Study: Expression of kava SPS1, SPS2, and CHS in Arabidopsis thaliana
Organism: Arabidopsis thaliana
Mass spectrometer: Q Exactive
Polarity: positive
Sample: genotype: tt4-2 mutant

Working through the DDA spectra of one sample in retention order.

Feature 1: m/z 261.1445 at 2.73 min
high, >50% at m/z 86.0965 [C5H12N+ (loss of C6H9NO5)] 132.1020 [C6H14NO2+ (loss of C5H7NO3)] 197.1285 [C10H17N2O2+ (loss of CH2O2 + H2O)].
mid, 10-50% at m/z 84.0444 [C4H6NO+ (loss of C7H15NO4)] 102.0550 [C4H8NO2+ (loss of C7H13NO3)] 243.1341 [C11H19N2O4+ (loss of H2O)].
low, <10% at m/z 81.0698 84.0807 85.0282 99.0439 120.0808 [C8H10N+ (loss of C3H11NO5)] 129.0659 [C5H9N2O2+ (loss of C6H12O3)] 129.1026 [C6H13N2O+ (loss of C5H8O4)] 141.0657 [C6H9N2O2+ (loss of C5H12O3)] 225.1233 [C11H17N2O3+ (loss of 2 H2O)] 240.1345.
Result: C11H21N2O5+; most likely C11H20N2O5 as [M+H]+. No structure assigned. Class: Carboxylic acids and derivatives.
Ranked candidates for C11H20N2O5 [M+H]+: Glu-Leu, CC(C)CC(NC(=O)C(N)CCC(=O)O)C(=O)O, p=0.50 | glutamylisoleucine, CCC(C)C(NC(=O)C(N)CCC(=O)O)C(=O)O, p=0.04 | none of these, p=0.46

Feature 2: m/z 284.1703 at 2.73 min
high, >50% at m/z 87.0805 [C5H11O+ (loss of C6H15NO6)].
mid, 10-50% at m/z 85.0285 [C4H5O2+ (loss of C7H21NO5)] 127.0389 [C6H7O3+ (loss of C5H19NO4)] 145.0497 [C6H9O4+ (loss of C5H17NO3)].
low, <10% at m/z 69.0700 [C5H9+] 91.0390 97.0284 [C5H5O2+ (loss of C6H21NO5)] 99.0443 109.0286 163.0601.
Result: Ion formula C11H26NO7+; adduct and structure open. Class: Fatty Acyls.

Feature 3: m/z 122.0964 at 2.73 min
high, >50% at m/z 105.0699 [C8H9+ (loss of NH3)].
mid, 10-50% at m/z 79.0179 88.0232.
low, <10% at m/z 56.9650 70.0126 79.0541 97.0287 122.0965 [C8H12N+ (precursor)].
Result: Ion formula C8H12N+; adduct and structure open. Class: Benzene and substituted derivatives.

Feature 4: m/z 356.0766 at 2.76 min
high, >50% at m/z 72.0808 [C4H10N+] 114.0372 [C5H8NS+] 136.0791 [C5H14NOS+] 162.0219 [C5H8NO3S+ (loss of C6H14N2OS2)] 178.0355 [C6H12NOS2+ (loss of C5H10N2O3S)] 179.0485 [C5H11N2O3S+ (loss of C6H11NOS2)].
mid, 10-50% at m/z 70.0652 [C4H8N+] 76.0216 [C2H6NS+] 101.0420 [C5H9S+] 119.0526 [C5H11OS+] 172.0249 [C7H10NS2+ (loss of C4H12N2O4S)] 275.0517 [C10H15N2O3S2+ (loss of CH7NOS)].
low, <10% at m/z 116.0165 [C4H6NOS+] 144.0115 [C5H6NO2S+] 145.0610 [C5H9N2O3+] 212.0239 [C6H14NOS3+ (loss of C5H8N2O3)] 221.0045 [C6H9N2O3S2+ (loss of C5H13NOS)] 236.0232 [C8H14NOS3+ (loss of C3H8N2O3)].
Result: C11H22N3O4S3+; most likely C11H21N3O4S3 as [M+H]+. No structure assigned.
Ranked candidates for C11H21N3O4S3 [M+H]+: Sulforaphane-cysteine-glycine, C[S+]([O-])CCCCN=C(S)SCC(N)C(=O)NCC(=O)O, p=0.44 | none of these, p=0.56

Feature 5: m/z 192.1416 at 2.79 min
high, >50% at m/z 128.1434 [C8H18N+ (loss of CH4OS)] 192.1416 [C9H22NOS+ (precursor)].
mid, 10-50% at m/z 69.0699 [C5H9+ (loss of C4H13NOS)].
low, <10% at m/z 55.0544 61.0109 67.0543 87.0262 109.1012 111.1169 [C8H15+ (loss of CH7NOS)] 126.1277 [C8H16N+ (loss of CH6OS)] 146.0600 174.1311 [C9H20NS+ (loss of H2O)] 175.1151 [C9H19OS+ (loss of NH3)] 177.1181.
Result: C9H22NOS+; most likely C9H21NOS as [M+H]+. No structure assigned.
Ranked candidates for C9H21NOS [M+H]+: 8-aminooctyl-methyl-oxidosulfanium, C[S+]([O-])CCCCCCCCN, p=0.48 | none of these, p=0.52

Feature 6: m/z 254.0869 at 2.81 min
high, >50% at m/z 159.0289 [C6H7O5+ (loss of C2H9NO3)] 219.0499 [C8H11O7+ (loss of H2O + NH3)].
mid, 10-50% at m/z 131.0337 [C5H7O4+ (loss of C3H9NO4)].
low, <10% at m/z 75.0441 [C3H7O2+ (loss of C5H9NO6)] 84.0808 87.0441 103.0390 [C4H7O3+ (loss of C4H9NO5)] 109.8899 124.0755 129.1021 187.0247.
Result: C8H16NO8+; most likely C8H12O8 as [M+NH4]+. No structure assigned.
Ranked candidates for C8H12O8 [M+NH4]+: COC(=O)C(O)C(O)(C(=O)OC)C(=O)OC (in silico), p=0.13 | COC(=O)C(O)C(O)(CC(=O)O)C(=O)OC, p=0.09 | none of these, p=0.78

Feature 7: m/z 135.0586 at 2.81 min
high, >50% at m/z 90.0009 [C2H4NOS+ (loss of C2H7N)] 135.0587 [C4H11N2OS+ (precursor)].
mid, 10-50% at m/z 73.0649 [C4H9O+ (loss of H2N2S)] 76.0216 [C2H6NS+ (loss of C2H5NO)] 85.0760 [C4H9N2+ (loss of H2OS)] 94.0322 [C2H8NOS+ (loss of C2H3N)].
low, <10% at m/z 59.0494 [C3H7O+ (loss of CH4N2S)] 71.0604 76.9280 79.0543 89.0598 93.0702 107.0855 117.0480.
Result: C4H11N2OS+; most likely C4H10N2OS as [M+H]+. No structure assigned.

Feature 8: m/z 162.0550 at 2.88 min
high, >50% at m/z 134.0601 [C8H8NO+ (loss of CO)] 162.0550 [C9H8NO2+ (precursor)].
mid, 10-50% at m/z 98.0601.
low, <10% at m/z 55.0545 70.0652 81.0007 106.0652 [C7H8N+ (loss of C2O2)] 107.0491 119.0527 138.9858 144.0556.
Result: Ion formula C9H8NO2+; adduct and structure open.

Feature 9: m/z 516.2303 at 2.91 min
high, >50% at m/z 112.0757 [C6H10NO+] 140.0706 [C7H10NO2+].
mid, 10-50% at m/z 70.0651 [C4H8N+] 157.0972 [C7H13N2O2+] 268.1288 [C12H18N3O4+].
low, <10% at m/z 63.9039 79.9591 92.9210 98.0354 170.1166 212.9114 240.1351 [C11H18N3O3+] 249.1089 [C9H17N2O6+] 270.9086 351.1717 442.0347.
Result: Ion formula C21H34N5O10+; adduct and structure open. Class: Polypeptides.

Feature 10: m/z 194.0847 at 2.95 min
high, >50% at m/z 98.0601 [C5H8NO+ (loss of C2H8O2S)] 162.0584 [C6H12NO2S+ (loss of CH4O)].
mid, 10-50% at m/z 135.0442.
low, <10% at m/z 55.0547 58.0654 [C3H8N+ (loss of C4H8O3S)] 88.0393 [C3H6NO2+ (loss of C4H10OS)] 119.0526 [C5H11OS+ (loss of C2H5NO2)] 130.0863 [C6H12NO2+ (loss of CH4OS)] 149.0597 170.9732.
Result: C7H16NO3S+; most likely C7H15NO3S as [M+H]+. No structure assigned.
Ranked candidates for C7H15NO3S [M+H]+: COC(=O)NCCCC[S+](C)[O-] (in silico), p=0.15 | none of these, p=0.85

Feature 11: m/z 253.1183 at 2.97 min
high, >50% at m/z 166.0863 [C9H12NO2+ (loss of C3H5NO2)].
mid, 10-50% at m/z 60.0446 [C2H6NO+ (loss of C10H11NO3)] 120.0809 [C8H10N+ (loss of C4H7NO4)] 207.1128 [C11H15N2O2+ (loss of CH2O2)].
low, <10% at m/z 87.0552 [C3H7N2O+ (loss of C9H10O3)] 120.9566 149.0597 [C9H9O2+ (loss of C3H8N2O2)] 162.0916 [C10H12NO+ (loss of C2H5NO3)] 235.1080 [C12H15N2O3+ (loss of H2O)] 253.1184 [C12H17N2O4+ (precursor)].
Result: Tentative: Ser-phe (C12H16N2O4, [M+H]+), NC(CO)C(=O)NC(Cc1ccccc1)C(=O)O, or a close isomer.

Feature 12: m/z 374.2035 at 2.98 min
high, >50% at m/z 172.0717 [C6H10N3O3+].
mid, 10-50% at m/z 86.0965 [C5H12N+] 127.0503 [C5H7N2O2+] 132.1019 [C6H14NO2+] 149.0631 155.0452 [C6H7N2O3+] 177.0581 [C13H7N+•] 198.0874 [C8H12N3O3+ (loss of C7H16N2O3)] 203.1392 [C9H19N2O3+ (loss of C6H9N3O3)] 226.0826 [C9H12N3O4+ (loss of C6H16N2O2)] 243.1085 [C9H15N4O4+ (loss of C6H13NO2)] 311.1710 [C14H23N4O4+ (loss of CH5NO2)].
low, <10% at m/z 101.0599 [C5H9O2+] 141.0655 [C6H9N2O2+] 157.1346 208.0719 254.1516 293.1613 [C14H21N4O3+ (loss of CH7NO3)].
Result: C15H28N5O6+; most likely C15H27N5O6 as [M+H]+. No structure assigned. Class: Polypeptides.

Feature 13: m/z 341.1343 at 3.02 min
high, >50% at m/z 207.0765 [C10H11N2O3+ (loss of C5H10O4)].
mid, 10-50% at m/z 81.0335 [C5H5O+] 323.1237 [C15H19N2O6+ (loss of H2O)].
low, <10% at m/z 57.0337 69.0336 [C4H5O+] 71.0492 [C4H7O+] 99.0441 [C5H7O2+] 117.0548 162.0549 189.0661 [C10H9N2O2+ (loss of C5H12O5)] 191.0815 [C10H11N2O2+ (loss of C5H10O5)] 249.0873 287.1033 305.1131 [C15H17N2O5+ (loss of 2 H2O)] 341.1343 [C15H21N2O7+ (precursor)].
Result: C15H21N2O7+; most likely C15H20N2O7 as [M+H]+. No structure assigned.

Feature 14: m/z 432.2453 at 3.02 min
high, >50% at m/z 72.0808 [C4H10N+] 133.0608 [C4H9N2O3+].
mid, 10-50% at m/z 86.0964 [C5H12N+] 159.1128 [C7H15N2O2+] 173.1287 [C8H17N2O2+] 183.1129 [C9H15N2O2+] 187.1078 [C8H15N2O3+] 201.1234 [C9H17N2O3+] 215.1028 [C9H15N2O4+] 232.1292 [C9H18N3O4+].
low, <10% at m/z 55.0545 70.0652 87.0553 237.1601 282.1814 [C14H24N3O3+ (loss of C4H10N2O4)] 319.1613.
Result: C18H34N5O7+; most likely C18H33N5O7 as [M+H]+. No structure assigned.

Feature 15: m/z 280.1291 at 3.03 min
high, >50% at m/z 200.0707 [C12H10NO2+ (loss of CH8N2O2)] 246.0762.
mid, 10-50% at m/z 86.0965 [C5H12N+ (loss of C8H6N2O4)] 87.0554 [C3H7N2O+ (loss of C10H11NO3)] 120.0810 [C8H10N+ phenylalanine immonium] 166.0866 [C9H12NO2+ (piece *NC(Cc1ccccc1)C(=O)O)] 175.0868 [C10H11N2O+ (loss of C3H7NO3)] 221.0923 [C11H13N2O3+ (piece *C(N)C(=O)NC(Cc1ccccc1)C(=O)O)].
low, <10% at m/z 70.0287 91.0545 [C7H7+ benzyl/tropylium] 129.1022 130.0650 [C9H8N+ (loss of C4H10N2O4)] 203.0823 [C11H11N2O2+ (loss of C2H7NO2)] 217.0978 [C12H13N2O2+ (loss of CH5NO2)] 228.0660 234.1236 [C12H16N3O2+ (loss of CH2O2)] 245.0924 [C13H13N2O3+ (loss of H2O + NH3)] 263.1034 [C13H15N2O4+ (loss of NH3)].
Result: Level 2: asparaginyl-phenylalanine | C13H17N3O4 | [M+H]+ | C(=O)(NC(Cc1ccccc1)C(=O)O)C(N)CC(N)=O

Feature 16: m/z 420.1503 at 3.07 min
high, >50% at m/z 137.0598 [C8H9O2+].
mid, 10-50% at m/z 85.0285 [C4H5O2+] 105.0183 [C3H5O4+] 119.0493 [C8H7O+] 127.0391 [C6H7O3+] 145.0496 [C6H9O4+].
low, <10% at m/z 69.0338 81.0336 87.0077 91.0543 [C7H7+] 97.0285 [C5H5O2+] 99.0441 103.0390 109.0285 159.0288 189.0393 231.0500.
Result: C17H26NO11+; most likely C17H22O11 as [M+NH4]+. No structure assigned.

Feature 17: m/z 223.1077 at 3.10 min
high, >50% at m/z 120.0809 [C8H10N+ (loss of C3H5NO3)] 166.0863 [C9H12NO2+ (loss of C2H3NO)].
mid, 10-50% at m/z 177.1024 [C10H13N2O+ (loss of CH2O2)].
low, <10% at m/z 73.0285 84.0446 86.0964 89.0600 149.0229 [C8H5O3+ (loss of C3H10N2)] 149.0597 223.1095 [C11H15N2O3+ (precursor)].
Result: [M+H]+ of C11H14N2O3: Glycyl-phenylalanine, NCC(=O)NC(Cc1ccccc1)C(=O)O, or an isomer much like it. Class: Carboxylic acids and derivatives.
Ranked candidates for C11H14N2O3 [M+H]+: Glycyl-phenylalanine, NCC(=O)NC(Cc1ccccc1)C(=O)O, p=0.93 | none of these, p=0.07

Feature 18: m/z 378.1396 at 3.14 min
high, >50% at m/z 155.0704 [C8H11O3+] 199.0602 [C9H11O5+ (loss of C6H13NO5)].
mid, 10-50% at m/z 85.0285 [C4H5O2+] 140.0469 [C7H8O3+•].
low, <10% at m/z 84.0807 91.0387 95.0490 97.0284 123.0441 [C7H7O2+] 127.0391 132.0843 145.0497 [C6H9O4+] 167.0338 173.0813 180.0872 181.0497 [C9H9O4+ (loss of C6H15NO6)].
Result: [M+NH4]+ of C15H20O10: Glucosyringic acid, COc1cc(C(=O)O)cc(OC)c1OC1OC(CO)C(O)C(O)C1O, or an isomer much like it. Class: Tannins.
Ranked candidates for C15H20O10 [M+NH4]+: Glucosyringic acid, COc1cc(C(=O)O)cc(OC)c1OC1OC(CO)C(O)C(O)C1O, p=0.40 | Benzoic acid + 1O, 2MeO, O-Hex, COc1cc(C(=O)OC2OC(CO)C(O)C(O)C2O)cc(OC)c1O, p=0.12 | none of these, p=0.48

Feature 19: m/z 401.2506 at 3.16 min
high, >50% at m/z 86.0965 [C5H12N+] 175.1190 [C6H15N4O2+] 401.2508 [C17H33N6O5+ (precursor)].
mid, 10-50% at m/z 156.1132 [C7H14N3O+] 158.0925 [C6H12N3O2+] 271.1764 [C12H23N4O3+ (loss of C5H10N2O2)].
low, <10% at m/z 60.0558 70.0653 [C4H8N+] 112.0870 [C5H10N3+] 113.0709 115.0867 [C5H11N2O+] 116.0707 [C5H10NO2+] 133.0971 157.1086 227.1390 [C11H19N2O3+ (loss of C6H14N4O2)] 253.1662 288.2018 383.2405 [C17H31N6O4+ (loss of H2O)].
Result: C17H33N6O5+; most likely C17H32N6O5 as [M+H]+. No structure assigned. Class: Polypeptides.

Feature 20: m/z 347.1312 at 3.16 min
high, >50% at m/z 301.1257 [C12H22NaO7+ (loss of CH2O2)] 347.1313 [C13H24NaO9+ (precursor)].
mid, 10-50% at m/z 185.0427 [C6H10NaO5+ (loss of C7H14O4)] 185.0785 [C7H14NaO4+ (loss of C6H10O5)] 203.0525 [C6H12NaO6+ (loss of C7H12O3)] 285.1308 [C12H22NaO6+ (loss of CH2O3)].
low, <10% at m/z 167.0678 [C7H12NaO3+ (loss of C6H12O6)] 329.1205.
Result: C13H24NaO9+; most likely C13H24O9 as [M+Na]+. No structure assigned.
Ranked candidates for C13H24O9 [M+Na]+: O=C(O)C(O)CCCCCOC1OC(CO)C(O)C(O)C1O (in silico), p=0.11 | none of these, p=0.89

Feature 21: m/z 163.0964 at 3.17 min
high, >50% at m/z 117.0911 [C6H13O2+ (loss of CH2O2)] 139.9822.
mid, 10-50% at m/z 57.0338 [C3H5O+ (loss of C4H10O3)] 81.0699 [C6H9+ (loss of CH6O4)] 99.0805 [C6H11O+ (loss of CH2O2 + H2O)] 109.0648 [C7H9O+ (loss of 3 H2O)] 116.9663 127.0753 [C7H11O2+ (loss of 2 H2O)] 131.0493.
low, <10% at m/z 55.0545 57.0702 [C4H9+ (loss of C3H6O4)] 71.0492 [C4H7O+ (loss of C3H8O3)] 71.0856 [C5H11+ (loss of C2H4O4)] 80.9451 89.0598 [C4H9O2+ (loss of C3H6O2)] 105.0335 145.0650 146.0638.
Result: C7H15O4+; most likely C7H14O4 as [M+H]+. No structure assigned.
Ranked candidates for C7H14O4 [M+H]+: Trachelanthic acid, CC(C)C(O)(C(=O)O)C(C)O, p=0.21 | none of these, p=0.79

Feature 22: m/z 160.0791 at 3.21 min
high, >50% at m/z 96.0809 [C6H10N+ (loss of CH4OS)] 160.0790 [C7H14NOS+ (precursor)].
mid, 10-50% at m/z 61.0109 [C2H5S+ (loss of C5H9NO)] 65.0058 [CH5OS+ (loss of C6H9N)] 67.0544 [C5H7+ (loss of C2H7NOS)] 69.0700 [C5H9+ (loss of C2H5NOS)] 95.0492 [C6H7O+ (loss of CH7NS)] 115.0577 [C6H11S+ (loss of CH3NO)].
low, <10% at m/z 55.0544 70.0653 [C4H8N+ (loss of C3H6OS)] 74.9899 79.0544 [C6H7+ (loss of CH7NOS)] 112.0755 [C6H10NO+ (loss of CH4S)] 113.9637 114.0912 118.0650 131.9743 143.0527 [C7H11OS+ (loss of NH3)].
Result: Ion formula C7H14NOS+; adduct and structure open.

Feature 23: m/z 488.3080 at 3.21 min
high, >50% at m/z 129.1023 [C6H13N2O+].
mid, 10-50% at m/z 84.0808 [C5H10N+] 86.0965 [C5H12N+] 226.1187 [C10H16N3O3+] 243.1707 [C12H23N2O3+] 244.1293 [C10H18N3O4+] 260.1969 [C12H26N3O3+] 375.2242 [C16H31N4O6+ (loss of C6H11NO)].
low, <10% at m/z 101.1076 147.1128 [C6H15N2O2+] 201.1237 [C9H17N2O3+] 209.0919 [C10H13N2O3+] 229.1186 [C10H17N2O4+] 262.1395 [C10H20N3O5+] 339.2019 [C16H27N4O4+ (loss of C6H15NO3)] 357.2136 [C16H29N4O5+ (loss of C6H13NO2)] 470.2972 488.3067 [C22H42N5O7+ (precursor)].
Result: C22H42N5O7+; most likely C22H41N5O7 as [M+H]+. No structure assigned.

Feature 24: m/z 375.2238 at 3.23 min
high, >50% at m/z 129.1024 [C6H13N2O+].
mid, 10-50% at m/z 84.0810 [C5H10N+] 127.0388 [C6H7O3+] 209.0921 226.1185 [C10H16N3O3+ (loss of C6H15NO3)] 244.1295 [C10H18N3O4+ (loss of C6H13NO2)] 260.1977 [C12H26N3O3+ (loss of C4H5NO3)] 262.1399 [C10H20N3O5+ (loss of C6H11NO)].
low, <10% at m/z 86.0963 [C5H12N+] 141.0660 147.1126 [C6H15N2O2+] 184.1085 [C8H14N3O2+ (loss of C8H17NO4)] 198.1239 [C9H16N3O2+ (loss of C7H15NO4)] 227.1031 [C10H15N2O4+ (loss of C6H16N2O2)] 270.1822 299.6957 357.2172 375.2241 [C16H31N4O6+ (precursor)].
Result: Ion formula C16H31N4O6+; adduct and structure open. Class: Polypeptides. May be an in-source fragment.

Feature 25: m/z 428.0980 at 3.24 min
high, >50% at m/z 114.0373 [C5H8NS+] 122.0271 [C3H8NO2S+] 136.0791 [C5H14NOS+] 178.0355.
mid, 10-50% at m/z 70.0653 [C4H8N+] 72.0808 [C4H10N+] 88.0394 [C3H6NO2+] 119.0526 [C5H11OS+] 130.0501 [C5H8NO3+] 217.0816 [C8H13N2O5+] 234.0433 [C8H12NO5S+ (loss of C6H14N2OS2)] 251.0696.
low, <10% at m/z 84.0444 [C4H6NO+] 188.0376 [C7H10NO3S+] 199.0715 [C8H11N2O4+] 212.0229 [C5H10NO6S+] 218.0296 [C8H12NO2S2+] 233.0585.
Result: C14H26N3O6S3+; most likely C14H25N3O6S3 as [M+H]+. No structure assigned.

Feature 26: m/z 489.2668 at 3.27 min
high, >50% at m/z 72.0809 [C4H10N+] 133.0608 [C4H9N2O3+] 143.1179 [C7H15N2O+] 159.1127 [C7H15N2O2+] 240.1340 [C11H18N3O3+].
mid, 10-50% at m/z 70.0652 [C4H8N+] 86.0964 [C5H12N+] 129.1024 [C6H13N2O+] 162.0218 171.1127 [C8H15N2O2+] 179.0490 [C13H7O+] 180.0312 181.0447 187.1077 [C8H15N2O3+] 199.0716 [C8H11N2O4+] 232.1289 [C9H18N3O4+] 258.1451 [C11H20N3O4+] 311.2073.
Result: C20H37N6O8+; most likely C20H36N6O8 as [M+H]+. No structure assigned. Class: Carboxylic acids and derivatives.

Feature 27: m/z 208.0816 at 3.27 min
high, >50% at m/z 69.0336 [C4H5O+ (loss of C3H9NO5)].
mid, 10-50% at m/z 84.9596 87.0441 [C4H7O2+ (loss of C3H7NO4)] 173.0445 [C7H9O5+ (loss of H2O + NH3)] 191.0550 [C7H11O6+ (loss of NH3)].
low, <10% at m/z 59.0494 86.0964 87.0078 88.0756 91.0390 102.9703 105.0183 [C3H5O4+ (loss of C4H9NO2)] 121.0649 125.9861 143.9969.
Result: Ion formula C7H14NO6+; adduct and structure open. Class: Carboxylic acids and derivatives.

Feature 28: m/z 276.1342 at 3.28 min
high, >50% at m/z 130.0505 [C5H8NO3+ (loss of C9H10N2)] 147.0765 [C5H11N2O3+ (loss of C9H7N)].
mid, 10-50% at m/z 130.0657 [C9H8N+ (loss of C5H10N2O3)] 159.0917 [C10H11N2+ (loss of C4H7NO3)] 259.1078 [C14H15N2O3+ (loss of NH3)].
low, <10% at m/z 84.0444 [C4H6NO+ (loss of C10H12N2O2)] 101.0714 120.0812 132.0815 144.0809 [C10H10N+ (loss of C4H8N2O3)] 170.0605 208.8838 226.8945 252.8747.
Result: C14H18N3O3+; most likely C14H17N3O3 as [M+H]+. No structure assigned. Class: Carboxylic acids and derivatives.
Ranked candidates for C14H17N3O3 [M+H]+: NC(=O)CCC(NCc1c[nH]c2ccccc12)C(=O)O, p=0.25 | none of these, p=0.75

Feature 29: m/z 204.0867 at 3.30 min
high, >50% at m/z 158.0813 [C7H12NO3+ (loss of CH2O2)].
mid, 10-50% at m/z 95.0856 [C7H11+ (loss of CH3NO5)] 140.0707 [C7H10NO2+ (loss of CH2O2 + H2O)].
low, <10% at m/z 72.0808 [C4H10N+ (loss of C4H4O5)] 81.0699 [C6H9+ (loss of C2H5NO5)] 98.0602 105.0700 116.0705 120.0809 122.0963 123.0804 141.0914 158.1177 159.0839 159.1017 163.0792 186.0949 187.0789.
Result: Ion formula C8H14NO5+; adduct and structure open. Class: Carboxylic acids and derivatives.
